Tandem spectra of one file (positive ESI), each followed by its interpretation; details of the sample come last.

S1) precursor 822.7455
95.0849;3506 [C7H11+] / 97.1005;1633 [C7H13+] / 109.1004;2749 [C8H13+] / 111.1160;1036 [C8H15+] / 121.1002;928 [C9H13+] / 123.1160;1927 [C9H15+] / 135.1158;1139 [C10H15+] / 137.1313;1028 [C10H17+] / 149.1312;539 [C11H17+] / 184.0720;5483 / 211.2039;1169 [C14H27O+] / 239.2352;1157 [C16H31O+] / 247.2401;514 [C18H31+] / 265.2506;1473 [C18H33O+] / 313.2712;701 [C19H37O3+] / 523.4678;8603 [C33H63O4+] / 535.4681;699 [C34H63O4+] / 537.4842;661 [C34H65O4+] / 549.4831;9999 [C35H65O4+] / 551.4992;2218 [C35H67O4+] / 563.4993;1636 [C36H67O4+] / 577.5148;8393 [C37H69O4+]
-> Lipid: TG 48:1 (C51H96O6, [M+NH4]+). Sum composition; the individual chains are not resolved. Eluted at 67.4 min.

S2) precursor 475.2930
119.0851;245 / 251.0453;817 [C12H12O4P+] / 307.1067;5131 [C16H20O4P+ loss of C12H24] / 363.1687;9999 [C20H28O4P+ loss of C8H16] / 419.2307;4563 [C24H36O4P+ loss of C4H8]
-> C28H44O4P+; most likely C28H43O4P as [M+H]+. No structure assigned. Class: Organic phosphoric acids and derivatives. Eluted at 67.6 min.
Candidates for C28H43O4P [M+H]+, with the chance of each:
bis(2,4-ditert-butylphenyl) hydrogen phosphate, CC(C)(C)c1ccc(OP(=O)(O)Oc2ccc(C(C)(C)C)cc2C(C)(C)C)c(C(C)(C)C)c1, p=0.35
something else, p=0.65

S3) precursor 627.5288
91.0536;1957 [C7H7+] / 93.0693;1340 [C7H9+] / 95.0849;3635 [C7H11+] / 97.1005;1258 [C7H13+] / 105.0691;1725 [C8H9+] / 107.0847;1064 [C8H11+] / 109.1004;2337 [C8H13+] / 111.1161;676 [C8H15+] / 117.0690;841 [C9H9+] / 119.0846;2212 [C9H11+] / 121.1002;1045 [C9H13+] / 123.1159;1295 [C9H15+] / 131.0845;1008 [C10H11+] / 133.1001;1824 [C10H13+] / 135.1158;614 [C10H15+] / 145.0999;856 [C11H13+] / 147.1156;903 [C11H15+] / 203.1777;1639 [C15H23+] / 269.2249;595 [C20H29+] / 341.3021;9999 [C21H41O3+] / 395.3126;715 [C24H43O4+] / 627.5285;2734 [C41H71O4+ (precursor)]
-> C41H71O4+; most likely C41H72O5 as [M+H-H2O]+. No structure assigned. Class: Glycerolipids. Eluted at 67.7 min.

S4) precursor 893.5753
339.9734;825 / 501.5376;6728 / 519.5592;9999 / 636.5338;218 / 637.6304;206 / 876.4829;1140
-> Unassigned. Eluted at 67.9 min.

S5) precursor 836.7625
95.0849;4157 [C7H11+] / 97.1004;2087 [C7H13+] / 109.1003;3166 [C8H13+] / 111.1159;1300 [C8H15+] / 121.1002;1158 [C9H13+] / 123.1159;2276 [C9H15+] / 135.1157;1137 [C10H15+] / 137.1313;1420 [C10H17+] / 149.1313;570 [C11H17+] / 151.1468;809 [C11H19+] / 184.0719;7441 / 239.2351;1124 [C16H31O+] / 247.2397;492 [C18H31+] / 265.2504;1839 [C18H33O+] / 313.2710;660 [C19H37O3+] / 537.4835;9999 [C34H65O4+] / 549.4827;4658 [C35H65O4+] / 551.4991;648 [C35H67O4+] / 563.4988;9340 [C36H67O4+] / 565.5142;2849 [C36H69O4+] / 577.5142;7245 [C37H69O4+] / 591.5301;2644 [C38H71O4+]
-> triacylglycerol; TG 49:1; C52H98O6; [M+NH4]+. Eluted at 68.0 min.

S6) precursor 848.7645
95.0849;3762 [C7H11+] / 97.1006;1189 [C7H13+] / 109.1004;2658 [C8H13+] / 111.1161;627 [C8H15+] / 121.1003;1435 [C9H13+] / 123.1160;1871 [C9H15+] / 135.1158;1396 [C10H15+] / 137.1315;834 [C10H17+] / 149.1314;600 [C11H17+] / 184.0720;574 / 219.2085;526 [C16H27+] / 237.2190;681 [C16H29O+] / 239.2352;1548 [C16H31O+] / 263.2346;665 [C18H31O+] / 265.2512;871 [C18H33O+] / 313.2712;1494 [C19H37O3+] / 547.4691;997 [C35H63O4+] / 549.4834;4580 [C35H65O4+] / 551.4998;5185 [C35H67O4+] / 575.4988;9999 [C37H67O4+] / 577.5143;3901 [C37H69O4+] / 603.5291;1009 [C39H71O4+]
-> Level 3: TG 50:2 | C53H98O6 | [M+NH4]+. Eluted at 68.4 min.

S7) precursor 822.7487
93.0693;980 [C7H9+] / 95.0849;9999 [C7H11+] / 97.1005;4006 [C7H13+] / 107.0848;1232 [C8H11+] / 109.1003;6825 [C8H13+] / 111.1158;1372 [C8H15+] / 121.1003;3808 [C9H13+] / 123.1160;3252 [C9H15+] / 135.1156;3225 [C10H15+] / 137.1313;1846 [C10H17+] / 149.1310;1125 [C11H17+] / 151.1477;1028 [C11H19+] / 184.0719;6713 / 211.2050;651 [C14H27O+] / 219.2094;1437 [C16H27+] / 237.2202;709 [C16H29O+] / 239.2354;1919 [C16H31O+] / 313.2714;2373 [C19H37O3+] / 523.4669;2236 [C33H63O4+] / 549.4830;7382 [C35H65O4+] / 551.4995;3513 [C35H67O4+] / 577.5137;1788 [C37H69O4+]
-> Lipid: TG 48:1 (C51H96O6, [M+NH4]+). Eluted at 68.4 min.

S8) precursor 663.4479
439.1997;2113 [C26H32O4P+] / 495.2617;9999 [C30H40O4P+ loss of C12H24] / 551.3244;4094 [C34H48O4P+ loss of C8H16] / 607.3878;857 [C38H56O4P+ loss of C4H8]
-> [M+H]+ of Tris(2,4-di-tert-butylphenyl)phosphate (C42H63O4P); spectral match. CC(C)(C)c1ccc(OP(=O)(Oc2ccc(C(C)(C)C)cc2C(C)(C)C)Oc2ccc(C(C)(C)C)cc2C(C)(C)C)c(C(C)(C)C)c1. Class: Organic acids and derivatives > Organic phosphoric acids and derivatives. Eluted at 68.6 min.

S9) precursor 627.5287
91.0536;2313 [C7H7+] / 93.0692;1919 [C7H9+] / 95.0849;4760 [C7H11+] / 97.1005;1633 [C7H13+] / 105.0691;2175 [C8H9+] / 107.0847;1175 [C8H11+] / 109.1003;2680 [C8H13+] / 117.0689;1107 [C9H9+] / 119.0846;3193 [C9H11+] / 121.1002;1432 [C9H13+] / 123.1159;1489 [C9H15+] / 131.0845;1434 [C10H11+] / 133.1001;2398 [C10H13+] / 135.1156;784 [C10H15+] / 145.0999;884 [C11H13+] / 147.1157;1244 [C11H15+] / 157.0998;801 [C12H13+] / 203.1777;1737 [C15H23+] / 269.2240;752 [C20H29+] / 341.3020;9999 [C21H41O3+] / 395.3121;741 [C24H43O4+] / 627.5292;2317 [C41H71O4+ (precursor)]
-> C41H71O4+; most likely C41H72O5 as [M+H-H2O]+. No structure assigned. Eluted at 68.7 min.

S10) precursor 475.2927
251.0448;4504 [C12H12O4P+] / 266.7066;234 / 282.8432;218 / 285.1143;218 / 292.3290;218 / 307.1069;9999 [C16H20O4P+ loss of C12H24] / 347.3086;210 / 363.1688;7978 [C20H28O4P+ loss of C8H16] / 397.8276;245 / 419.2309;5654 [C24H36O4P+ loss of C4H8] / 454.9733;212
-> C28H44O4P+; most likely C28H43O4P as [M+H]+. No structure assigned. Eluted at 68.7 min.
Candidates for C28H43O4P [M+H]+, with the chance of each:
bis(2,4-ditert-butylphenyl) hydrogen phosphate, CC(C)(C)c1ccc(OP(=O)(O)Oc2ccc(C(C)(C)C)cc2C(C)(C)C)c(C(C)(C)C)c1, p=0.36
something else, p=0.64

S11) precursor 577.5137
93.0692;651 [C7H9+] / 95.0849;6747 [C7H11+] / 97.1005;3220 [C7H13+] / 107.0847;741 [C8H11+] / 109.1003;4858 [C8H13+] / 111.0795;280 [C7H11O+] / 111.1159;1445 [C8H15+] / 121.1002;2544 [C9H13+] / 123.1159;2357 [C9H15+] / 125.1314;409 [C9H17+] / 135.1157;2531 [C10H15+] / 137.1313;1152 [C10H17+] / 139.1106;242 / 149.1312;1161 [C11H17+] / 151.1468;723 [C11H19+] / 163.1467;600 [C12H19+] / 165.1623;647 [C12H21+] / 221.2246;254 / 239.2351;1451 [C16H31O+] / 247.2398;1121 [C18H31+] / 265.2505;2173 [C18H33O+] / 577.5145;9999 [C37H69O4+ (precursor)]
-> Ion formula C37H69O4+; adduct and structure open. Class: Glycerolipids. Eluted at 68.9 min.

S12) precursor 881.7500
95.0849;245 [C7H11+] / 97.1004;147 [C7H13+] / 109.1004;180 [C8H13+] / 111.1160;89 / 121.1002;129 [C9H13+] / 123.1162;128 [C9H15+] / 135.1157;138 [C10H15+] / 149.1316;112 [C11H17+] / 184.0717;182 / 239.2352;121 [C16H31O+] / 247.2408;113 [C18H31+] / 265.2505;370 [C18H33O+] / 283.0173;76 / 305.2423;72 / 577.5144;2561 / 597.4814;108 / 599.4965;2788 / 603.5298;1151 / 605.5453;91 / 625.5117;1349 [C39H70NaO4+] / 627.5298;108 / 881.7502;9999 [C55H102NaO6+ (precursor)]
-> C55H102NaO6+; most likely C55H102O6 as [M+Na]+. No structure assigned. Class: Glycerolipids. Eluted at 69.0 min.

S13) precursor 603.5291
93.0692;1231 [C7H9+] / 95.0848;6840 [C7H11+] / 97.1004;4050 [C7H13+] / 107.0846;1429 [C8H11+] / 109.1003;4541 [C8H13+] / 111.0796;518 [C7H11O+] / 111.1158;1992 [C8H15+] / 121.1001;5068 [C9H13+] / 123.1158;2223 [C9H15+] / 135.1156;5263 [C10H15+] / 137.1311;929 [C10H17+] / 139.1107;597 [C9H15O+] / 149.1311;2406 [C11H17+] / 151.1468;850 [C11H19+] / 153.1259;597 [C10H17O+] / 163.1467;948 [C12H19+] / 165.1623;821 [C12H21+] / 177.1620;393 [C13H21+] / 247.2397;2259 [C18H31+] / 265.2504;3962 [C18H33O+] / 339.2867;346 [C21H39O3+] / 603.5294;9999 [C39H71O4+ (precursor)]
-> Ion formula C39H71O4+; adduct and structure open. Class: Glycerolipids. Eluted at 69.0 min.

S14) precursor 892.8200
93.0694;1526 [C7H9+] / 95.0849;9999 [C7H11+] / 96.0883;2293 / 97.1006;4682 [C7H13+] / 98.1041;1359 / 107.0846;1094 [C8H11+] / 109.1004;6415 [C8H13+] / 110.1035;1874 / 111.1160;1979 [C8H15+] / 121.1004;4548 [C9H13+] / 123.1160;2893 [C9H15+] / 124.1182;955 / 135.1156;4326 [C10H15+] / 136.1184;1136 / 137.1329;1010 / 149.1317;2489 [C11H17+] / 151.1467;1041 [C11H19+] / 265.2520;1477 [C18H33O+] / 266.2531;1531 / 591.5237;1805 / 592.5342;3020 / 593.5353;3723
-> Ion formula C56H110NO6+; adduct and structure open. Class: Glycerolipids. Eluted at 69.7 min.

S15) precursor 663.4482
439.1996;1944 [C26H32O4P+] / 495.2616;9999 [C30H40O4P+ loss of C12H24] / 551.3243;4228 [C34H48O4P+ loss of C8H16] / 607.3859;850 [C38H56O4P+ loss of C4H8]
-> Putatively Tris(2,4-di-tert-butylphenyl)phosphate (C42H63O4P, [M+H]+): CC(C)(C)c1ccc(OP(=O)(Oc2ccc(C(C)(C)C)cc2C(C)(C)C)Oc2ccc(C(C)(C)C)cc2C(C)(C)C)c(C(C)(C)C)c1. Eluted at 69.7 min.

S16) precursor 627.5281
91.0536;1781 [C7H7+] / 93.0692;1550 [C7H9+] / 95.0848;3947 [C7H11+] / 97.1005;1427 [C7H13+] / 105.0691;1760 [C8H9+] / 107.0847;1182 [C8H11+] / 109.1004;2059 [C8H13+] / 117.0690;840 [C9H9+] / 119.0846;2470 [C9H11+] / 121.1003;1402 [C9H13+] / 123.1159;1222 [C9H15+] / 131.0845;1166 [C10H11+] / 133.1001;2025 [C10H13+] / 135.1156;883 [C10H15+] / 145.1000;724 [C11H13+] / 147.1157;934 [C11H15+] / 161.1313;657 [C12H17+] / 203.1778;1700 [C15H23+] / 269.2245;707 [C20H29+] / 341.3020;9999 [C21H41O3+] / 395.3108;778 [C24H43O4+] / 627.5291;3310 [C41H71O4+ (precursor)]
-> C41H71O4+; most likely C41H72O5 as [M+H-H2O]+. No structure assigned. Class: Glycerolipids. Eluted at 69.8 min.

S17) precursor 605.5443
93.0692;679 [C7H9+] / 95.0849;5961 [C7H11+] / 97.1005;3232 [C7H13+] / 107.0847;555 [C8H11+] / 109.1004;4082 [C8H13+] / 111.1160;1744 [C8H15+] / 121.1002;2440 [C9H13+] / 123.1159;2138 [C9H15+] / 125.1315;316 [C9H17+] / 135.1157;2544 [C10H15+] / 137.1313;1046 [C10H17+] / 149.1312;1318 [C11H17+] / 151.1467;623 [C11H19+] / 153.1261;334 [C10H17O+] / 163.1469;559 [C12H19+] / 165.1625;559 [C12H21+] / 177.1624;230 / 247.2399;931 [C18H31+] / 249.2556;258 [C18H33+] / 265.2505;2446 [C18H33O+] / 267.2663;726 [C18H35O+] / 605.5446;9999 [C39H73O4+ (precursor)]
-> C39H73O4+; most likely C39H74O5 as [M+H-H2O]+. No structure assigned. Class: Glycerolipids. Eluted at 69.8 min.

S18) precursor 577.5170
93.0692;917 [C7H9+] / 95.0848;9999 [C7H11+] / 97.1004;4587 [C7H13+] / 99.0795;294 / 107.0847;1017 [C8H11+] / 109.1003;6435 [C8H13+] / 111.0796;365 / 111.1159;1919 [C8H15+] / 121.1001;3620 [C9H13+] / 123.1158;3403 [C9H15+] / 125.1311;423 [C9H17+] / 135.1156;3547 [C10H15+] / 137.1313;1393 [C10H17+] / 149.1311;1909 [C11H17+] / 151.1467;856 [C11H19+] / 163.1469;623 [C12H19+] / 165.1622;847 [C12H21+] / 177.1624;403 [C13H21+] / 239.2349;1111 [C16H31O+] / 247.2395;1194 [C18H31+] / 265.2503;2534 [C18H33O+] / 577.5135;8608 [C37H69O4+ (precursor)]
-> Ion formula C37H69O4+; adduct and structure open. Class: Glycerolipids. Eluted at 70.1 min.

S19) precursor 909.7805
95.0849;247 [C7H11+] / 97.1006;118 [C7H13+] / 109.1004;171 [C8H13+] / 111.1161;81 / 121.1005;69 / 123.1160;113 [C9H15+] / 135.1157;100 [C10H15+] / 265.2503;313 [C18H33O+] / 267.2665;69 / 283.0168;1418 / 286.9884;100 / 341.3034;112 [C21H41O3+] / 577.5133;333 / 599.4964;400 / 603.5303;1052 / 605.5457;2065 / 625.5118;1258 [C39H70NaO4+] / 627.5274;2347 / 631.5594;257 / 649.5140;135 / 653.5429;394 [C41H74NaO4+] / 909.7810;9999 [C57H106NaO6+ (precursor)]
-> C57H106NaO6+; most likely C57H106O6 as [M+Na]+. No structure assigned. Eluted at 70.3 min.

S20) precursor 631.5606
93.0693;2079 [C7H9+] / 95.0849;9999 [C7H11+] / 97.1005;5961 [C7H13+] / 107.0847;1986 [C8H11+] / 109.1004;6860 [C8H13+] / 111.1160;2744 [C8H15+] / 121.1002;5825 [C9H13+] / 123.1159;3327 [C9H15+] / 135.1157;5776 [C10H15+] / 137.1314;1545 [C10H17+] / 139.1108;625 [C9H15O+] / 149.1313;2922 [C11H17+] / 151.1470;736 [C11H19+] / 163.1469;1533 [C12H19+] / 165.1625;625 [C12H21+] / 177.1626;540 [C13H21+] / 247.2400;1064 [C18H31+] / 264.2671;669 / 265.2507;2107 [C18H33O+] / 275.2711;1039 [C20H35+] / 293.2817;1958 [C20H37O+] / 631.5610;8402 [C41H75O4+ (precursor)]
-> Ion formula probably C41H75O4+. Eluted at 70.3 min.

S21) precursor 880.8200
95.0848;9999 [C7H11+] / 96.0881;2580 / 97.1004;4926 [C7H13+] / 98.1037;1136 / 109.1003;5727 [C8H13+] / 110.1035;1789 / 111.1159;2202 [C8H15+] / 121.1001;2475 [C9H13+] / 123.1158;3571 [C9H15+] / 124.1192;1119 / 135.1155;2090 [C10H15+] / 137.1313;1230 [C10H17+] / 184.0714;1964 [C9H12O4+•] / 247.2403;1004 [C18H31+] / 265.2506;1131 [C18H33O+] / 266.2534;1426 / 578.5157;2785 / 579.5230;3542 / 580.5333;2386 / 581.5353;2452 / 606.5487;2749 / 607.5518;2893
-> Precursor ion composition C55H110NO6+; no structure assigned. Eluted at 70.5 min.

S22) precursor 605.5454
93.0693;935 [C7H9+] / 95.0850;9999 [C7H11+] / 97.1006;5380 [C7H13+] / 107.0848;1124 [C8H11+] / 109.1004;6830 [C8H13+] / 111.1161;2759 [C8H15+] / 121.1003;3886 [C9H13+] / 123.1160;3679 [C9H15+] / 125.1317;541 [C9H17+] / 135.1158;3928 [C10H15+] / 137.1315;1417 [C10H17+] / 139.1108;436 [C9H15O+] / 149.1313;2095 [C11H17+] / 151.1470;945 [C11H19+] / 153.1262;411 [C10H17O+] / 163.1471;717 [C12H19+] / 165.1625;775 [C12H21+] / 177.1625;377 / 247.2402;1472 [C18H31+] / 265.2508;2866 [C18H33O+] / 267.2664;991 [C18H35O+] / 605.5453;9555 [C39H73O4+ (precursor)]
-> C39H73O4+; most likely C39H74O5 as [M+H-H2O]+. No structure assigned. Eluted at 70.9 min.

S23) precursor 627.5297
91.0537;2507 [C7H7+] / 93.0693;2019 [C7H9+] / 95.0849;4831 [C7H11+] / 97.1006;1487 [C7H13+] / 105.0691;2352 [C8H9+] / 107.0847;1334 [C8H11+] / 109.1003;3012 [C8H13+] / 111.1161;756 [C8H15+] / 117.0690;1190 [C9H9+] / 119.0847;3432 [C9H11+] / 121.1003;1680 [C9H13+] / 123.1159;1571 [C9H15+] / 131.0845;1692 [C10H11+] / 133.1002;2624 [C10H13+] / 135.1158;711 [C10H15+] / 145.1002;867 [C11H13+] / 147.1157;1164 [C11H15+] / 171.1149;871 [C13H15+] / 203.1778;1819 [C15H23+] / 341.3021;9999 [C21H41O3+] / 395.3114;889 [C24H43O4+] / 627.5299;1603 [C41H71O4+ (precursor)]
-> C41H71O4+; most likely C41H72O5 as [M+H-H2O]+. No structure assigned. Class: Glycerolipids. Eluted at 71.0 min.

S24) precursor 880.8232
95.0849;9999 [C7H11+] / 97.1005;4567 [C7H13+] / 109.1003;7143 [C8H13+] / 111.1156;1865 [C8H15+] / 121.1000;517 [C9H13+] / 123.1159;4338 [C9H15+] / 125.1316;499 [C9H17+] / 137.1313;1843 [C10H17+] / 151.1474;489 [C11H19+] / 165.1625;641 [C12H21+] / 184.0718;3479 / 239.2351;1394 [C16H31O+] / 267.2672;739 [C18H35O+] / 279.9436;316 / 313.2694;646 / 329.8294;296 / 341.3013;388 / 551.4989;3552 [C35H67O4+] / 579.5292;5898 [C37H71O4+] / 607.5619;6825 [C39H75O4+] / 635.5914;461 [C41H79O4+] / 724.2543;368
-> triacylglycerol; TG 52:0; C55H106O6; [M+NH4]+. Sum composition; the individual chains are not resolved. Eluted at 72.9 min.

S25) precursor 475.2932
112.8404;212 / 180.8215;206 / 216.9084;237 / 251.0443;1655 [C12H12O4P+] / 307.1066;6718 [C16H20O4P+ loss of C12H24] / 363.1685;9999 [C20H28O4P+ loss of C8H16] / 403.8833;232 / 419.2300;6093 [C24H36O4P+ loss of C4H8] / 447.6757;312 / 453.1523;236
-> C28H44O4P+; most likely C28H43O4P as [M+H]+. No structure assigned. Class: Organic phosphoric acids and derivatives. Eluted at 73.0 min.
Candidates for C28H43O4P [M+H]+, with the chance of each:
bis(2,4-ditert-butylphenyl) hydrogen phosphate, CC(C)(C)c1ccc(OP(=O)(O)Oc2ccc(C(C)(C)C)cc2C(C)(C)C)c(C(C)(C)C)c1, p=0.36
something else, p=0.64

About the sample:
Source: Homo sapiens
Acquired on: LTQ Orbitrap Velos
Preparation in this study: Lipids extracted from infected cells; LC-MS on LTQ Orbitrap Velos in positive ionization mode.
This injection: method: lipidomics, positive ionization, LTQ Orbitrap Velos; strain: 2B4; dose: MOI 5; material: cells; time: 12 h post-infection; treatment: icSARS-CoV delta ORF6 mutant infection
Dataset: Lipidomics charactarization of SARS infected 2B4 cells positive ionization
Tags: proteomics
